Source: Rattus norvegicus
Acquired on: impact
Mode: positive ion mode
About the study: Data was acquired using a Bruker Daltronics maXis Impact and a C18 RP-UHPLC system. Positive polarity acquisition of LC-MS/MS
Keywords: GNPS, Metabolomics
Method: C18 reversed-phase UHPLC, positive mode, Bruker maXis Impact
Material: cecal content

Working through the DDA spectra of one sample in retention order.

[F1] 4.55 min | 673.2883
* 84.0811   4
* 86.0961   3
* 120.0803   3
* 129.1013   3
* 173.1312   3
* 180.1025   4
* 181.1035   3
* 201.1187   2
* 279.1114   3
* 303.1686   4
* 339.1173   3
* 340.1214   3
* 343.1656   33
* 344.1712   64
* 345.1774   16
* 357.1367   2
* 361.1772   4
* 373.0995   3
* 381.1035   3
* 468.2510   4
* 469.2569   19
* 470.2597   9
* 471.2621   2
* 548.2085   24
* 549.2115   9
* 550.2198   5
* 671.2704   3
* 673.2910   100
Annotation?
Unknown.

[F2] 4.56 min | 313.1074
* 105.0689   8 [C8H9+]
* 107.0496   17 [C7H7O+]
* 133.0634   6 [C9H9O+]
* 145.0637   9 [C10H9O+]
* 145.0993   5 [C11H13+]
* 163.0756   4 [C10H11O2+]
* 173.0576   6 [C11H9O2+]
* 197.0971   11
* 207.0795   12 [C15H11O+]
* 210.0676   11 [C14H10O2+•]
* 211.0763   6
* 213.1398   7
* 221.0942   31 [C16H13O+ (loss of C2H4O4)]
* 222.1023   7
* 225.0904   43 [C15H13O2+ (loss of C3H4O3)]
* 226.0894   5
* 239.1085   9
* 249.0902   64 [C17H13O2+ (loss of CH2O2 + H2O)]
* 250.0934   9
* 253.0842   22 [C16H13O3+ (loss of C2H4O2)]
* 254.0919   5
* 267.1010   100 [C17H15O3+ (loss of CH2O2)]
* 268.1026   25
* 271.0959   13 [C16H15O4+ (loss of C2H2O)]
* 277.0853   15 [C18H13O3+ (loss of 2 H2O)]
* 295.0961   31 [C18H15O4+ (loss of H2O)]
* 296.0956   10
* 313.1081   5 [precursor]
Best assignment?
Likely formula C18H16O5 ([M+H]+, ion C18H17O5+).

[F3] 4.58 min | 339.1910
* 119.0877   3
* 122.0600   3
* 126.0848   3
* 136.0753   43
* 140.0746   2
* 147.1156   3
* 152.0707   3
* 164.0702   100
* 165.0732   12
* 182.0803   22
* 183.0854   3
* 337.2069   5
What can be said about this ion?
Unassigned.

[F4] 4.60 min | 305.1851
* 67.0557   2
* 91.0554   2
* 93.0693   2
* 95.0857   9 [C7H11+]
* 108.0802   15 [C7H10N+]
* 120.0803   9 [C8H10N+]
* 121.0879   8
* 122.0933   3
* 124.0757   18 [C7H10NO+]
* 131.0828   2
* 138.0905   25 [C8H12NO+]
* 139.0961   2
* 147.1143   2
* 148.0696   2
* 162.0912   5 [C10H12NO+]
* 166.0858   15 [C9H12NO2+]
* 167.0918   7
* 168.1011   3
* 175.1172   2
* 180.1010   100 [C10H14NO2+]
* 181.1056   7
* 200.1431   2
* 217.1669   2
* 228.1347   2
* 231.1240   2
* 232.1395   2
* 245.1648   18 [C15H21N2O+ (loss of C2H4O2)]
* 246.1625   2
Identity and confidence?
The ion is C17H25N2O3+.

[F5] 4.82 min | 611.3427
* 110.0725   2
* 120.0789   2
* 180.0994   7
* 194.0793   3
* 289.1541   2
* 301.1554   12
* 329.1491   6 [C18H21N2O4+]
* 330.1526   4
* 331.1615   3
* 343.1629   11 [C19H23N2O4+]
* 344.1720   31
* 345.1762   7
* 359.1562   3
* 408.2284   2
* 456.2519   2
* 467.2394   3
* 468.1292   2
* 468.2485   100
* 469.2516   36
* 470.2487   4 [C27H36NO6+]
* 486.2557   4 [C26H36N3O6+]
* 591.3140   2
* 593.3321   63 [C33H45N4O6+ (loss of H2O)]
* 594.3352   28
* 595.3356   4
* 608.3329   3
* 609.3256   3
* 611.3399   10 [precursor]
Which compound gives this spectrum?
Likely formula C33H46N4O7 ([M+H]+, ion C33H47N4O7+). Class: Tetrapyrroles and derivatives.
Ranked candidates for C33H46N4O7 [M+H]+: CCC1C(C=C2NC(Cc3[nH]c(CC4NC(=O)C(C(C)O)=C4C)c(C)c3CCC(=O)O)=C(CCC(=O)O)C2C)NC(=O)C1C 6% | CC=C1C(O)NC(Cc2[nH]c(C=c3[nH]c(=C(O)C4NC(=O)C(C)C4CC)c(C)c3CCC(=O)O)c(CCC(=O)O)c2C)C1C 6% | something else 88%

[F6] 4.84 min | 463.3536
* 95.0837   3
* 99.0786   2
* 110.0701   6
* 112.0754   8 [C6H10NO+]
* 121.0637   2
* 130.0845   2
* 131.0860   2
* 143.0859   2
* 145.1004   2
* 156.0775   4
* 161.1311   2
* 197.1254   2
* 199.1472   3
* 209.1308   2
* 229.1609   2
* 259.0922   2
* 269.1960   2
* 293.1952   2
* 307.2387   2
* 377.1481   2
* 420.2762   2
* 428.3137   3
* 446.3265   100 [C27H44NO4+ (loss of NH3)]
* 447.3304   31
* 448.2661   2
* 448.3354   3
* 461.2553   3
* 463.3528   25 [precursor]
What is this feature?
Ion formula probably C27H47N2O4+.

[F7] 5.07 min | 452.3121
* 95.0583   2
* 105.0672   2
* 110.0702   38 [C5H8N3+]
* 111.0737   4
* 112.0872   4 [C5H10N3+]
* 119.0835   3
* 131.0848   2 [C10H11+]
* 135.1156   4 [C10H15+]
* 140.0706   2 [C7H10NO2+]
* 147.1170   3 [C11H15+]
* 156.0760   37 [C6H10N3O2+]
* 157.0791   3
* 157.1030   3
* 159.1174   2
* 171.1137   3
* 173.1311   2 [C13H17+]
* 197.1360   2
* 213.1603   2 [C11H21N2O2+]
* 215.1438   2
* 397.3065   3 [C22H41N2O4+ (loss of C2HNO)]
* 404.2878   6 [C23H38N3O3+ (loss of CH4O2)]
* 406.3049   27 [C23H40N3O3+ (loss of CH2O2)]
* 407.3099   7
* 408.3190   6 [C23H42N3O3+ (loss of CO2)]
* 449.2665   3
* 450.2440   2
* 450.2964   11
* 452.3112   100 [precursor]
Annotation?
Likely formula C24H41N3O5 ([M+H]+, ion C24H42N3O5+).
Ranked candidates for C24H41N3O5 [M+H]+: O=C(O)CCCCCCCCCCCCCCCCC(=O)NC(Cc1cnc[nH]1)C(=O)O (in silico) 12% | O=C(CCCCCCCC1OC1CCCCCCCCO)NC(Cc1cnc[nH]1)C(=O)O (in silico) 4% | something else 84%

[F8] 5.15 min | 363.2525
* 105.0693   23 [C8H9+]
* 109.1006   18 [C8H13+]
* 119.0862   16
* 121.1003   34 [C9H13+]
* 131.0851   18 [C10H11+]
* 133.0990   16
* 135.1154   24 [C10H15+]
* 145.1001   26 [C11H13+]
* 147.1164   50 [C11H15+]
* 157.1009   19 [C12H13+]
* 159.1158   65 [C12H15+]
* 161.1312   45 [C12H17+]
* 171.1158   20 [C13H15+]
* 173.1319   26 [C13H17+]
* 180.1010   19
* 185.1322   20 [C14H17+]
* 199.1487   24
* 211.1458   18
* 213.1631   14 [C16H21+]
* 251.1769   15
* 253.1945   100
* 254.1989   30
* 271.2041   16
* 281.2273   27
* 299.2355   17
* 309.2200   19 [C22H29O+ (loss of 3 H2O)]
* 327.2309   97 [C22H31O2+ (loss of 2 H2O)]
* 328.2351   23
What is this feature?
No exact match. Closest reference: Muricholic acid, CC(CCC(=O)O)C1CCC2C3C(O)C(O)C4CC(O)CCC4(C)C3CCC12C ([M+H-H2O]+ 391.2843), shifted by -28.0313 (-C2H4). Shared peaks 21, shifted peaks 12. Ion formula C22H35O4+. Treat the relationship as a lead only.

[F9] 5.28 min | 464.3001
* 95.0854   22 [C7H11+]
* 121.0997   28 [C9H13+]
* 131.0847   22 [C10H11+]
* 135.1162   24 [C10H15+]
* 143.0844   26 [C11H11+]
* 145.1009   45 [C11H13+]
* 147.1160   31 [C11H15+]
* 157.0998   39 [C12H13+]
* 159.1158   51 [C12H15+]
* 161.1315   27 [C12H17+]
* 173.1326   30 [C13H17+]
* 175.1122   25 [C12H15O+]
* 197.1334   29
* 199.1463   27 [C15H19+]
* 209.1310   38 [C16H17+]
* 211.1463   36 [C16H19+]
* 213.1646   29
* 241.1579   22 [C17H21O+]
* 251.1783   23 [C19H23+]
* 253.1942   25 [C19H25+]
* 269.1881   39 [C19H25O+]
* 307.2404   100 [C23H31+]
* 308.2434   32
* 317.2264   33 [C24H29+]
* 325.2513   67 [C23H33O+]
* 335.2360   99 [C24H31O+]
* 336.2398   26
* 353.2469   69 [C24H33O2+]
Identity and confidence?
The ion is C26H42NO6+.

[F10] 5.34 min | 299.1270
* 77.0371   3
* 79.0534   3
* 91.0535   3
* 103.0553   3
* 105.0690   12 [C8H9+]
* 107.0483   100 [C7H7O+ from *Cc1cccc(O)c1]
* 108.0516   7
* 117.0709   3
* 121.0657   4
* 131.0500   4
* 133.0642   82 [C9H9O+]
* 134.0685   6
* 144.0553   3
* 145.0635   35 [C10H9O+]
* 149.0588   4 [C9H9O2+]
* 155.0594   3
* 159.0800   15 [C11H11O+]
* 160.0848   4
* 161.0591   3 [C10H9O2+]
* 180.0116   3
* 187.0742   3 [C12H11O2+]
* 202.0785   3
* 217.1003   4 [C17H13+ (loss of CH6O4)]
* 235.1105   7 [C17H15O+ (loss of CH2O2 + H2O)]
* 245.0933   9 [C18H13O+ (loss of 3 H2O)]
* 248.0809   3
* 263.1083   7
* 286.0451   3
Identity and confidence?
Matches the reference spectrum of Enterolactone. Formula C18H18O4, ion [M+H]+, structure c1cc(O)cc(CC2C(=O)OCC2Cc2cccc(O)c2)c1.

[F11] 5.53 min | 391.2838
* 105.0689   10 [C8H9+]
* 107.0852   11 [C8H11+]
* 109.1011   11 [C8H13+]
* 119.0850   14 [C9H11+]
* 133.0996   17 [C10H13+]
* 135.1157   18 [C10H15+]
* 145.0992   17
* 147.1168   26 [C11H15+]
* 149.1321   13 [C11H17+]
* 157.1007   8 [C12H13+]
* 159.1157   40 [C12H15+]
* 161.1324   32 [C12H17+]
* 171.1169   10 [C13H15+]
* 173.1315   17 [C13H17+]
* 175.1474   9 [C13H19+]
* 177.1255   11 [C12H17O+]
* 185.1321   12 [C14H17+]
* 187.1466   9 [C14H19+]
* 193.1219   10 [C12H17O2+]
* 195.1371   12 [C12H19O2+]
* 199.1480   16 [C15H19+]
* 213.1623   17 [C16H21+]
* 254.2015   10
* 255.2100   11 [C19H27+]
* 337.2519   14 [C24H33O+ (loss of 3 H2O)]
* 355.2632   100 [C24H35O2+ (loss of 2 H2O)]
* 356.2669   26
* 373.2728   10 [C24H37O3+ (loss of H2O)]
Best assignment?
Likely formula C24H38O4 ([M+H]+, ion C24H39O4+).
Ranked candidates: CC(CCC(=O)O)C1CCC2C3CC(=O)C4CC(O)CCC4(C)C3CCC12C as [M+H]+ 16% | 3beta,7beta-Dihydroxychol-5-en-24-oic Acid, CC(CCC(=O)O)C1CCC2C3C(O)C=C4CC(O)CCC4(C)C3CCC12C as [M+H]+ 6% | Muricholic acid, CC(CCC(=O)O)C1CCC2C3C(O)C(O)C4CC(O)CCC4(C)C3CCC12C as [M+H-H2O]+ 4% | 12alpha-hydroxy-3-oxo-5beta-cholan-24-oate, CC(CCC(=O)O)C1CCC2C3CCC4CC(=O)CCC4(C)C3CC(O)C12C as [M+H]+ 4% | something else 70%

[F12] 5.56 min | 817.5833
* 147.1161   1
* 159.1161   5 [C12H15+]
* 161.1318   2
* 173.1319   1
* 181.1215   1
* 193.1211   1
* 195.1373   1
* 207.1371   2
* 213.1635   1
* 241.1940   1
* 247.1684   1
* 255.2097   1
* 273.1844   1
* 313.2155   2
* 319.2419   2
* 337.2524   10 [C24H33O+]
* 338.2556   3
* 343.2629   3
* 345.2778   1
* 355.2629   100 [C24H35O2+]
* 356.2661   27
* 357.2690   3
* 371.2581   1
* 373.2735   64 [C24H37O3+]
* 374.2767   18
* 375.2798   2
* 391.2845   4
What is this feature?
The ion is C48H81O10+.
Ranked candidates for C24H40O5 [2M+H]+: cholic acid, CC(CCC(=O)O)C1CCC2C3C(O)CC4CC(O)CCC4(C)C3CC(O)C12C 30% | something else 70%

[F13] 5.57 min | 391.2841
* 95.0853   9 [C7H11+]
* 105.0691   12 [C8H9+]
* 107.0852   10 [C8H11+]
* 109.1008   12 [C8H13+]
* 119.0850   15 [C9H11+]
* 121.1005   14 [C9H13+]
* 131.0855   10 [C10H11+]
* 133.1004   23 [C10H13+]
* 135.1159   25 [C10H15+]
* 145.1005   19 [C11H13+]
* 147.1165   33 [C11H15+]
* 149.1321   14 [C11H17+]
* 157.1007   11 [C12H13+]
* 159.1167   58 [C12H15+]
* 161.1322   35 [C12H17+]
* 173.1315   22 [C13H17+]
* 175.1476   11 [C13H19+]
* 177.1267   13 [C12H17O+]
* 185.1317   11 [C14H17+]
* 187.1467   9 [C14H19+]
* 195.1374   15 [C12H19O2+]
* 199.1470   16 [C15H19+]
* 207.1368   10 [C13H19O2+]
* 213.1632   18 [C16H21+]
* 227.1783   10 [C17H23+]
* 337.2520   30 [C24H33O+ (loss of 3 H2O)]
* 355.2631   100 [C24H35O2+ (loss of 2 H2O)]
* 356.2666   23
Best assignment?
Likely formula C24H38O4 ([M+H]+, ion C24H39O4+). Class: Steroids and steroid derivatives.
Ranked candidates: CC(CCC(=O)O)C1CCC2C3CC(=O)C4CC(O)CCC4(C)C3CCC12C as [M+H]+ 16% | 3beta,7beta-Dihydroxychol-5-en-24-oic Acid, CC(CCC(=O)O)C1CCC2C3C(O)C=C4CC(O)CCC4(C)C3CCC12C as [M+H]+ 6% | Muricholic acid, CC(CCC(=O)O)C1CCC2C3C(O)C(O)C4CC(O)CCC4(C)C3CCC12C as [M+H-H2O]+ 4% | 12alpha-hydroxy-3-oxo-5beta-cholan-24-oate, CC(CCC(=O)O)C1CCC2C3CCC4CC(=O)CCC4(C)C3CC(O)C12C as [M+H]+ 4% | something else 70%

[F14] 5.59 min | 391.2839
* 95.0849   11 [C7H11+]
* 105.0686   13 [C8H9+]
* 107.0849   14 [C8H11+]
* 109.1009   13 [C8H13+]
* 119.0846   18 [C9H11+]
* 121.1005   16 [C9H13+]
* 133.1003   24 [C10H13+]
* 135.1157   24 [C10H15+]
* 145.1006   20 [C11H13+]
* 147.1163   37 [C11H15+]
* 149.1319   17 [C11H17+]
* 157.0994   9 [C12H13+]
* 159.1159   56 [C12H15+]
* 161.1316   33 [C12H17+]
* 173.1318   20 [C13H17+]
* 175.1481   12 [C13H19+]
* 177.1268   17 [C12H17O+]
* 181.1214   10 [C11H17O2+]
* 185.1314   15 [C14H17+]
* 195.1377   15 [C12H19O2+]
* 199.1462   18 [C15H19+]
* 213.1632   20 [C16H21+]
* 254.2015   10 [C19H26+•]
* 255.2085   11 [C19H27+]
* 319.2422   10 [C24H31+ (loss of H8O4)]
* 337.2523   33 [C24H33O+ (loss of 3 H2O)]
* 355.2625   100 [C24H35O2+ (loss of 2 H2O)]
* 356.2656   22
Best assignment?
Likely formula C24H38O4 ([M+H]+, ion C24H39O4+).
Ranked candidates: CC(CCC(=O)O)C1CCC2C3CC(=O)C4CC(O)CCC4(C)C3CCC12C as [M+H]+ 16% | 3beta,7beta-Dihydroxychol-5-en-24-oic Acid, CC(CCC(=O)O)C1CCC2C3C(O)C=C4CC(O)CCC4(C)C3CCC12C as [M+H]+ 6% | Muricholic acid, CC(CCC(=O)O)C1CCC2C3C(O)C(O)C4CC(O)CCC4(C)C3CCC12C as [M+H-H2O]+ 4% | 12alpha-hydroxy-3-oxo-5beta-cholan-24-oate, CC(CCC(=O)O)C1CCC2C3CCC4CC(=O)CCC4(C)C3CC(O)C12C as [M+H]+ 4% | something else 70%

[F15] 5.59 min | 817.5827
* 147.1156   1
* 149.1321   1
* 159.1159   5 [C12H15+]
* 161.1321   3
* 173.1320   2
* 175.1475   1
* 193.1214   1
* 195.1370   2
* 207.1362   1
* 213.1630   2
* 247.1694   1
* 255.2095   1
* 273.1839   1
* 313.2157   2
* 319.2404   2
* 337.2517   11 [C24H33O+]
* 338.2556   3
* 343.2617   3
* 345.2779   1
* 353.2475   2
* 355.2626   100 [C24H35O2+]
* 356.2659   28
* 357.2689   3
* 371.2590   2
* 373.2733   65 [C24H37O3+]
* 374.2763   17
* 375.2799   2
* 391.2830   4
What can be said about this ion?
The ion is C48H81O10+.
Ranked candidates for C24H40O5 [2M+H]+: cholic acid, CC(CCC(=O)O)C1CCC2C3C(O)CC4CC(O)CCC4(C)C3CC(O)C12C 30% | something else 70%

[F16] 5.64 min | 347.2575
* 81.0700   15 [C6H9+]
* 93.0690   13 [C7H9+]
* 95.0860   10 [C7H11+]
* 105.0695   21 [C8H9+]
* 107.0845   19 [C8H11+]
* 109.1008   13 [C8H13+]
* 119.0849   33 [C9H11+]
* 121.1010   41 [C9H13+]
* 133.1003   30 [C10H13+]
* 135.1160   25 [C10H15+]
* 145.1004   31 [C11H13+]
* 147.1164   47 [C11H15+]
* 149.1314   19 [C11H17+]
* 159.1153   23 [C12H15+]
* 161.1318   82 [C12H17+]
* 162.1366   8
* 167.1061   8 [C10H15O2+]
* 173.1312   39 [C13H17+]
* 175.1476   34 [C13H19+]
* 187.1462   9 [C14H19+]
* 193.1205   20 [C12H17O2+]
* 199.1467   10 [C15H19+]
* 219.1374   8 [C14H19O2+]
* 255.2105   100 [C19H27+ (loss of C3H8O3)]
* 256.2138   15
* 283.2426   13
* 311.2368   9 [C22H31O+ (loss of 2 H2O)]
* 329.2477   30 [C22H33O2+ (loss of H2O)]
What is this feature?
Level 3: related to the [M+H-2H2O]+ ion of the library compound, CC(C(O)CC(=O)O)C1CCC2C3C(O)CC4CC(O)CCC4(C)C3CCC12C, with -C2H2 (-26.0157 Da). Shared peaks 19, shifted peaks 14. Ion formula C22H35O3+. The scaffold is a hypothesis.

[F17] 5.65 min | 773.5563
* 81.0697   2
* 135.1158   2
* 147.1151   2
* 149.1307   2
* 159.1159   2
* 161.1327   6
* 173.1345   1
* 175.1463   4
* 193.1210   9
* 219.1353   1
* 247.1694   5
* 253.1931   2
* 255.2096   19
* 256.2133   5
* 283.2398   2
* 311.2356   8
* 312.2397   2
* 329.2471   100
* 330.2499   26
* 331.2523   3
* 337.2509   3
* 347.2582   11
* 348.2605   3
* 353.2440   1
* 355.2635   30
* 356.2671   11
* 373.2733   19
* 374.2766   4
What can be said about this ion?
No annotation.

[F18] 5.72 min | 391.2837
* 95.0854   12 [C7H11+]
* 105.0693   19 [C8H9+]
* 107.0847   14 [C8H11+]
* 109.1004   10 [C8H13+]
* 119.0848   15 [C9H11+]
* 121.1005   14 [C9H13+]
* 131.0849   15 [C10H11+]
* 133.1003   31 [C10H13+]
* 135.1159   20 [C10H15+]
* 145.1003   23 [C11H13+]
* 147.1160   27 [C11H15+]
* 149.1315   12 [C11H17+]
* 157.1009   10 [C12H13+]
* 159.1160   69 [C12H15+]
* 160.1197   9
* 161.1317   23 [C12H17+]
* 173.1316   19 [C13H17+]
* 177.1265   11 [C12H17O+]
* 185.1318   11 [C14H17+]
* 187.1472   9 [C14H19+]
* 195.1373   11 [C12H19O2+]
* 199.1474   20 [C15H19+]
* 207.1366   8 [C13H19O2+]
* 213.1631   18 [C16H21+]
* 337.2522   30 [C24H33O+ (loss of 3 H2O)]
* 355.2626   100 [C24H35O2+ (loss of 2 H2O)]
* 356.2660   24
* 373.2733   15 [C24H37O3+ (loss of H2O)]
What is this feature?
The ion is C24H39O4+.

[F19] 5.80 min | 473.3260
* 97.0634   31 [C6H9O+]
* 107.0846   24 [C8H11+]
* 119.0852   42 [C9H11+]
* 121.1003   31 [C9H13+]
* 131.0846   19 [C10H11+]
* 133.1000   33 [C10H13+]
* 135.1157   22 [C10H15+]
* 145.1003   42 [C11H13+]
* 147.1163   30 [C11H15+]
* 157.1003   29 [C12H13+]
* 159.1162   100 [C12H15+]
* 161.1317   59 [C12H17+]
* 171.1157   22 [C13H15+]
* 173.1317   77 [C13H17+]
* 175.1475   33 [C13H19+]
* 185.1312   23 [C14H17+]
* 187.1462   28 [C14H19+]
* 189.1630   19 [C14H21+]
* 199.1469   46 [C15H19+]
* 201.1627   22 [C15H21+]
* 213.1625   21 [C16H21+]
* 217.1585   35 [C15H21O+]
* 219.1383   21 [C14H19O2+]
* 397.2734   74 [C26H37O3+ (loss of C3H8O2)]
* 398.2778   28
* 437.3057   34 [C29H41O3+ (loss of 2 H2O)]
* 455.3150   71 [C29H43O4+ (loss of H2O)]
* 456.3214   25 [C29H44O4+•]
What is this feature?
The ion is C29H45O5+.

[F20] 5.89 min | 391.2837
* 95.0851   21 [C7H11+]
* 105.0690   20 [C8H9+]
* 107.0834   23
* 109.1009   20 [C8H13+]
* 131.0847   19 [C10H11+]
* 133.1006   31 [C10H13+]
* 135.1164   37 [C10H15+]
* 145.1015   34 [C11H13+]
* 147.1154   38 [C11H15+]
* 149.1317   20 [C11H17+]
* 157.1010   33 [C12H13+]
* 159.1155   59 [C12H15+]
* 161.1310   32 [C12H17+]
* 171.1149   20 [C13H15+]
* 173.1320   25 [C13H17+]
* 175.1109   41 [C12H15O+]
* 177.1267   30 [C12H17O+]
* 195.1368   28 [C12H19O2+]
* 199.1483   21 [C15H19+]
* 207.1392   18
* 213.1633   32 [C16H21+]
* 337.2537   30
* 353.2465   32
* 355.2621   100 [C24H35O2+ (loss of 2 H2O)]
* 356.2672   24
* 371.2594   65
* 372.2617   18
* 389.2680   71
What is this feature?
The ion is C24H39O4+.

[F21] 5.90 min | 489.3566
* 95.0846   36 [C7H11+]
* 107.0858   34 [C8H11+]
* 109.1003   32 [C8H13+]
* 119.0850   69 [C9H11+]
* 121.1008   58 [C9H13+]
* 133.1006   53 [C10H13+]
* 135.1169   68 [C10H15+]
* 145.1004   49 [C11H13+]
* 147.1159   62 [C11H15+]
* 149.1321   34 [C11H17+]
* 159.1163   70 [C12H15+]
* 161.1316   56 [C12H17+]
* 173.1321   74 [C13H17+]
* 175.1465   57 [C13H19+]
* 185.1319   60 [C14H17+]
* 187.1477   78 [C14H19+]
* 189.1629   70 [C14H21+]
* 191.1415   31 [C13H19O+]
* 191.1791   100 [C14H23+]
* 199.1467   59
* 201.1635   61 [C15H21+]
* 203.1780   58 [C15H23+]
* 205.1577   34 [C14H21O+]
* 217.1569   47 [C15H21O+]
* 233.1542   41 [C15H21O2+]
* 245.1536   41
* 453.3358   34 [C30H45O3+ (loss of 2 H2O)]
* 487.3408   70
Annotation?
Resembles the [M+H]+ spectrum of Platanic acid (CC(=O)C1CCC2(C(=O)O)CCC3(C)C(CCC4C5(C)CCC(O)C(C)(C)C5CCC43C)C12, m/z 459.3469); the precursor differs by +CH2O. 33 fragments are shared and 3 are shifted. Ion C30H49O5+, neutral C30H48O5. The formula is firmer than the structure.

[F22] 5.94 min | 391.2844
* 105.0696   18 [C8H9+]
* 119.0849   17 [C9H11+]
* 121.0995   19 [C9H13+]
* 131.0845   15 [C10H11+]
* 133.1003   25 [C10H13+]
* 135.1175   24
* 145.1012   23 [C11H13+]
* 147.1154   28 [C11H15+]
* 157.0988   12
* 159.1169   32 [C12H15+]
* 161.1302   16
* 171.1157   10 [C13H15+]
* 173.1320   16 [C13H17+]
* 175.1089   15
* 175.1459   10
* 189.1260   13 [C13H17O+]
* 193.1225   13 [C12H17O2+]
* 195.1388   13
* 199.1471   15 [C15H19+]
* 211.1469   10 [C16H19+]
* 213.1624   11 [C16H21+]
* 337.2552   16
* 353.2458   19
* 355.2629   100 [C24H35O2+ (loss of 2 H2O)]
* 356.2665   12
* 371.2587   26
* 373.2729   15 [C24H37O3+ (loss of H2O)]
* 389.2684   23
Annotation?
The ion is C24H39O4+.
